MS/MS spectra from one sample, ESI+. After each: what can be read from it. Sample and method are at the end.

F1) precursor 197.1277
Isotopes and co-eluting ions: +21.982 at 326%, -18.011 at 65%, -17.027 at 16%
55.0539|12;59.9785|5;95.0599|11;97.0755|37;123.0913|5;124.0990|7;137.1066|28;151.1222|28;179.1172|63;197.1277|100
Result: Ion C10H17N2O2+, likely [M+H]+ of C10H16N2O2; structure open. Eluted at 4.1 min. CE 35.
Fragment ions: 197.1277 C10H17N2O2+ (precursor) | 179.1172 C10H15N2O+ (H2O lost) | 151.1222 C9H15N2+ (CH2O2 lost) | 137.1066 C8H13N2+ (C2H4O2 lost) | 123.0913 C7H11N2+ (C3H6O2 lost) | 97.0755 C5H9N2+ (C5H8O2 lost) | 95.0599 C5H7N2+ (C5H10O2 lost) | 55.0539 C4H7+ (C6H10N2O2 lost)

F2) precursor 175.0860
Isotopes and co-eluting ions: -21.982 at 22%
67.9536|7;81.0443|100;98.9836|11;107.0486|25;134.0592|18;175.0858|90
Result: Ion C10H11N2O+, likely [M+H]+ of C10H10N2O; structure open. Eluted at 4.2 min. CE 35.
Fragment ions: 175.0858 C10H11N2O+ (precursor) | 134.0592 C8H8NO+ (C2H3N lost) | 107.0486 C7H7O+ (C3H4N2 lost) | 81.0443 C4H5N2+ (C6H6O lost)

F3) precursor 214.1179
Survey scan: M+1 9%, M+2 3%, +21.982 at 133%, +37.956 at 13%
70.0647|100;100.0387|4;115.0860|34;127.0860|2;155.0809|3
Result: Ion C9H16N3O3+, likely [M+H]+ of C9H15N3O3; structure open. Likely class: Carboxylic acids and derivatives. Eluted at 4.3 min. CE 35.
Fragment ions: 115.0860 C5H11N2O+ (C4H5NO2 lost) | 70.0647 C4H8N+ (C5H8N2O3 lost)
Chance of each structure for C9H15N3O3 [M+H]+: 1-(2-acetamidoacetyl)pyrrolidine-2-carboxamide, CC(=O)NCC(=O)N1CCCC1C(N)=O, p=46% | not listed, p=54%

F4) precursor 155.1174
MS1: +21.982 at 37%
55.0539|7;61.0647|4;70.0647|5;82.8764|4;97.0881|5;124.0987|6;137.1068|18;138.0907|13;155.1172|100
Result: Ion C8H15N2O+, likely [M+H]+ of C8H14N2O; structure open. Eluted at 4.1 min. CE 35.
Fragment ions: 155.1172 C8H15N2O+ (precursor) | 138.0907 C8H12NO+ (NH3 lost) | 137.1068 C8H13N2+ (H2O lost) | 70.0647 C4H8N+ (C4H7NO lost) | 61.0647 C3H9O+ (C5H6N2 lost) | 55.0539 C4H7+ (C4H8N2O lost)

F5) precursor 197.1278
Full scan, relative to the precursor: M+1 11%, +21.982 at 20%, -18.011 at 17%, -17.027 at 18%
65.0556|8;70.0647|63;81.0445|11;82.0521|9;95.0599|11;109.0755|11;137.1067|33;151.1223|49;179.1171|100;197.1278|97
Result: Ion C10H17N2O2+, likely [M+H]+ of C10H16N2O2; structure open. Eluted at 4.3 min. CE 35.
Fragment ions: 197.1278 C10H17N2O2+ (precursor) | 179.1171 C10H15N2O+ (H2O lost) | 151.1223 C9H15N2+ (CH2O2 lost) | 137.1067 C8H13N2+ (C2H4O2 lost) | 109.0755 C6H9N2+ (C4H8O2 lost) | 95.0599 C5H7N2+ (C5H10O2 lost) | 81.0445 C4H5N2+ (C6H12O2 lost) | 70.0647 C4H8N+ (C6H9NO2 lost)
Chance of each structure for C10H16N2O2 [M+H]+: 3-(2-butyl-1H-imidazol-5-yl)propanoic acid, CCCCc1ncc(CCC(=O)O)[nH]1, p=21% | not listed, p=79%

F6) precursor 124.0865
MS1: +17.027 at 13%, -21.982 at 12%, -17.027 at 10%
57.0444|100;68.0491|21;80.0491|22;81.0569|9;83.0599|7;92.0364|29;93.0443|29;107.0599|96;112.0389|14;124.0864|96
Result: The ion is C6H10N3+. Eluted at 4.2 min. CE 35.
Fragment ions: 124.0864 C6H10N3+ (precursor) | 107.0599 C6H7N2+ (NH3 lost) | 93.0443 C5H5N2+ (CH5N lost) | 92.0364 C5H4N2+• | 83.0599 C4H7N2+ (C2H3N lost) | 80.0491 C5H6N+ (CH4N2 lost) | 68.0491 C4H6N+ (C2H4N2 lost) | 57.0444 C2H5N2+ (C4H5N lost)

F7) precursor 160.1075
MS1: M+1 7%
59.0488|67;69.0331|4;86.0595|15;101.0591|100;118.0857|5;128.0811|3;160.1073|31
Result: Ion C6H14N3O2+, likely [M+H]+ of C6H13N3O2; structure open. Likely class: Carboxylic acids and derivatives. Eluted at 4.2 min. CE 35.
Fragment ions: 160.1073 C6H14N3O2+ (precursor) | 118.0857 C5H12NO2+ (CH2N2 lost) | 101.0591 C5H9O2+ (CH5N3 lost) | 86.0595 C4H8NO+ (C2H6N2O lost) | 59.0488 C3H7O+ (C3H7N3O lost)
Chance of each structure for C6H13N3O2 [M+H]+: Guanidinobutyric acid methyl ester, COC(=O)CCCNC(=N)N, p=49% | not listed, p=51%

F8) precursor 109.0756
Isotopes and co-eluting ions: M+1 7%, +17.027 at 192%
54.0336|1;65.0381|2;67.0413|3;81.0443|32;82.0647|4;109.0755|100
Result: The ion is C6H9N2+. Eluted at 4.3 min. CE 35.
Fragment ions: 109.0755 C6H9N2+ (precursor) | 82.0647 C5H8N+ (HCN lost) | 81.0443 C4H5N2+ (C2H4 lost) | 65.0381 C5H5+ (CH4N2 lost) | 54.0336 C3H4N+ (C3H5N lost)

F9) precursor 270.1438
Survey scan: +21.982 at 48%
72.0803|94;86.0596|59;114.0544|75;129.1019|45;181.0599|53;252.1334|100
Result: Ion C12H20N3O4+, likely [M+H]+ of C12H19N3O4; structure open. Eluted at 4.2 min. CE 35.
Fragment ions: 252.1334 C12H18N3O3+ (H2O lost) | 181.0599 C8H9N2O3+ (C4H11NO lost) | 129.1019 C6H13N2O+ (C6H7NO3 lost) | 114.0544 C5H8NO2+ (C7H12N2O2 lost) | 86.0596 C4H8NO+ (C8H12N2O3 lost) | 72.0803 C4H10N+ (C8H10N2O4 lost)

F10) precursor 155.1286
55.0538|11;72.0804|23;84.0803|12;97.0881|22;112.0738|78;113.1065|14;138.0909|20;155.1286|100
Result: The ion is C7H15N4+. Eluted at 4.3 min. CE 35.
Fragment ions: 155.1286 C7H15N4+ (precursor) | 113.1065 C6H13N2+ (CH2N2 lost) | 84.0803 C5H10N+ (C2H5N3 lost) | 72.0804 C4H10N+ (C3H5N3 lost) | 55.0538 C4H7+ (C3H8N4 lost)
Chance of each structure for C7H14N4 [M+H]+: 2-methyl-5-(2-methylpropyl)-1,2,4-triazol-3-amine, CC(C)Cc1nc(N)n(C)n1, p=11% | not listed, p=89%

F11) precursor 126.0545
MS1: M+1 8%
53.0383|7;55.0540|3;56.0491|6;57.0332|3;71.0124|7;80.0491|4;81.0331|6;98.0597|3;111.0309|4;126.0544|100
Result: Ion C6H8NO2+, likely [M+H]+ of C6H7NO2; structure open. Eluted at 4.2 min. CE 35.
Fragment ions: 126.0544 C6H8NO2+ (precursor) | 111.0309 C5H5NO2+• | 98.0597 C5H8NO+ (CO lost) | 81.0331 C5H5O+ (CH3NO lost) | 80.0491 C5H6N+ (CH2O2 lost) | 71.0124 C3H3O2+ (C3H5N lost) | 57.0332 C3H5O+ (C3H3NO lost) | 56.0491 C3H6N+ (C3H2O2 lost) | 55.0540 C4H7+ (C2HNO2 lost) | 53.0383 C4H5+ (C2H3NO2 lost)
Chance of each structure for C6H7NO2 [M+H]+: 2-methyl-4H-1,4-oxazepin-5-one, CC1=CNC(=O)C=CO1, p=6% | Cc1occc(=O)c1N (in silico), p=4% | Cc1c(N)occc1=O (in silico), p=3% | not listed, p=87%

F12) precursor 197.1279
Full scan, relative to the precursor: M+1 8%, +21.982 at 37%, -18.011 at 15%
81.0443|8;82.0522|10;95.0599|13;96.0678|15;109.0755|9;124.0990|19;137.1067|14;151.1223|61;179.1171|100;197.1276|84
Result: Ion C10H17N2O2+, likely [M+H]+ of C10H16N2O2; structure open. Eluted at 4.2 min. CE 35.
Fragment ions: 197.1276 C10H17N2O2+ (precursor) | 179.1171 C10H15N2O+ (H2O lost) | 151.1223 C9H15N2+ (CH2O2 lost) | 137.1067 C8H13N2+ (C2H4O2 lost) | 109.0755 C6H9N2+ (C4H8O2 lost) | 95.0599 C5H7N2+ (C5H10O2 lost) | 81.0443 C4H5N2+ (C6H12O2 lost)
Chance of each structure for C10H16N2O2 [M+H]+: 7-(1H-imidazol-2-yl)heptanoic acid, O=C(O)CCCCCCc1ncc[nH]1, p=15% | 7-(1H-imidazol-5-yl)heptanoic acid, O=C(O)CCCCCCc1cnc[nH]1, p=8% | not listed, p=77%

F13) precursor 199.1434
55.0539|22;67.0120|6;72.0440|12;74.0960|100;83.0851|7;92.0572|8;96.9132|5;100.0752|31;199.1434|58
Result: The ion is C10H19N2O2+. Eluted at 4.3 min. CE 35.
Fragment ions: 199.1434 C10H19N2O2+ (precursor) | 100.0752 C5H10NO+ (C5H9NO lost) | 83.0851 C6H11+ (C4H8N2O2 lost) | 74.0960 C4H12N+ (C6H7NO2 lost) | 72.0440 C3H6NO+ (C7H13NO lost) | 55.0539 C4H7+ (C6H12N2O2 lost)

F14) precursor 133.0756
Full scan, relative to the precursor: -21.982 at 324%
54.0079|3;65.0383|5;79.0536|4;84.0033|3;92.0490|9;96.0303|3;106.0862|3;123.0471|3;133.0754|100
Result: The ion is C8H9N2+. Eluted at 4.1 min. CE 35.
Fragment ions: 133.0754 C8H9N2+ (precursor) | 92.0490 C6H6N+ (C2H3N lost) | 79.0536 C6H7+ (C2H2N2 lost) | 65.0383 C5H5+ (C3H4N2 lost)

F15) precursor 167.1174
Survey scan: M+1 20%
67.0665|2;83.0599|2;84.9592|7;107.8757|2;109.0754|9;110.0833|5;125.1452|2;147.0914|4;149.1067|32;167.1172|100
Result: Ion C9H15N2O+, likely [M+H]+ of C9H14N2O; structure open. Eluted at 4.3 min. CE 35.
Fragment ions: 167.1172 C9H15N2O+ (precursor) | 149.1067 C9H13N2+ (H2O lost) | 109.0754 C6H9N2+ (C3H6O lost) | 83.0599 C4H7N2+ (C5H8O lost)

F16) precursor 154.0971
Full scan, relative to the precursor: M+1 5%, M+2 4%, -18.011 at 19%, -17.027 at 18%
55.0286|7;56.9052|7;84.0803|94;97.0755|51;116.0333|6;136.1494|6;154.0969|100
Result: The ion is C7H12N3O+. Eluted at 4.2 min. CE 35.
Fragment ions: 154.0969 C7H12N3O+ (precursor) | 97.0755 C5H9N2+ (C2H3NO lost) | 84.0803 C5H10N+ (C2H2N2O lost) | 55.0286 C2H3N2+ (C5H9NO lost)

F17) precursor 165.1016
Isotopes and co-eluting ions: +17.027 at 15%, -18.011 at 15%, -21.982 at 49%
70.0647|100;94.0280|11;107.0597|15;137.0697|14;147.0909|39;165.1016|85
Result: Ion C9H13N2O+, likely [M+H]+ of C9H12N2O; structure open. Eluted at 4.3 min. CE 35.
Fragment ions: 165.1016 C9H13N2O+ (precursor) | 147.0909 C9H11N2+ (H2O lost) | 137.0697 C7H9N2O+ (C2H4 lost) | 107.0597 C6H7N2+ (C3H6O lost) | 94.0280 C5H4NO+ (C4H9N lost) | 70.0647 C4H8N+ (C5H5NO lost)

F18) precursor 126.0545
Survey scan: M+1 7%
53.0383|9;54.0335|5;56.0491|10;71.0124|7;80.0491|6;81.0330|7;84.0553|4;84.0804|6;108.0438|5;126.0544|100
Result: Ion C6H8NO2+, likely [M+H]+ of C6H7NO2; structure open. Eluted at 4.3 min. CE 35.
Fragment ions: 126.0544 C6H8NO2+ (precursor) | 108.0438 C6H6NO+ (H2O lost) | 81.0330 C5H5O+ (CH3NO lost) | 80.0491 C5H6N+ (CH2O2 lost) | 71.0124 C3H3O2+ (C3H5N lost) | 56.0491 C3H6N+ (C3H2O2 lost) | 54.0335 C3H4N+ (C3H4O2 lost) | 53.0383 C4H5+ (C2H3NO2 lost)
Chance of each structure for C6H7NO2 [M+H]+: 2-methyl-4H-1,4-oxazepin-5-one, CC1=CNC(=O)C=CO1, p=6% | Cc1occc(=O)c1N (in silico), p=4% | Cc1c(N)occc1=O (in silico), p=3% | not listed, p=87%

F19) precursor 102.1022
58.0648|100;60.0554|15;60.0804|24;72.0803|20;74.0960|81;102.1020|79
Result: Ion C4H12N3+, likely [M+H]+ of C4H11N3; structure open. Eluted at 4.2 min. CE 35.
Fragment ions: 102.1020 C4H12N3+ (precursor) | 60.0804 C3H10N+ (CH2N2 lost) | 58.0648 C3H8N+ (CH4N2 lost)

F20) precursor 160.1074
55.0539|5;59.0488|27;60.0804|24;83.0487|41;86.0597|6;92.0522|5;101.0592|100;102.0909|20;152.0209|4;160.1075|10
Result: Ion C6H14N3O2+, likely [M+H]+ of C6H13N3O2; structure open. Eluted at 4.2 min. CE 35.
Fragment ions: 160.1075 C6H14N3O2+ (precursor) | 102.0909 C5H12NO+ (CH2N2O lost) | 101.0592 C5H9O2+ (CH5N3 lost) | 86.0597 C4H8NO+ (C2H6N2O lost) | 83.0487 C5H7O+ (CH7N3O lost) | 60.0804 C3H10N+ (C3H4N2O2 lost) | 59.0488 C3H7O+ (C3H7N3O lost) | 55.0539 C4H7+ (C2H7N3O2 lost)
Chance of each structure for C6H13N3O2 [M+H]+: Guanidinobutyric acid methyl ester, COC(=O)CCCNC(=N)N, p=45% | not listed, p=55%

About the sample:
Species: Homo sapiens
Mass spectrometer: Obitrap ID-X Tribrid
Method: HILIC, positive ESI, metabolomics
Material: tibial bone
Clinical group: deceased body donor
Time: 219 days post-mortem
Decomposition stage: Skeletonised
Project: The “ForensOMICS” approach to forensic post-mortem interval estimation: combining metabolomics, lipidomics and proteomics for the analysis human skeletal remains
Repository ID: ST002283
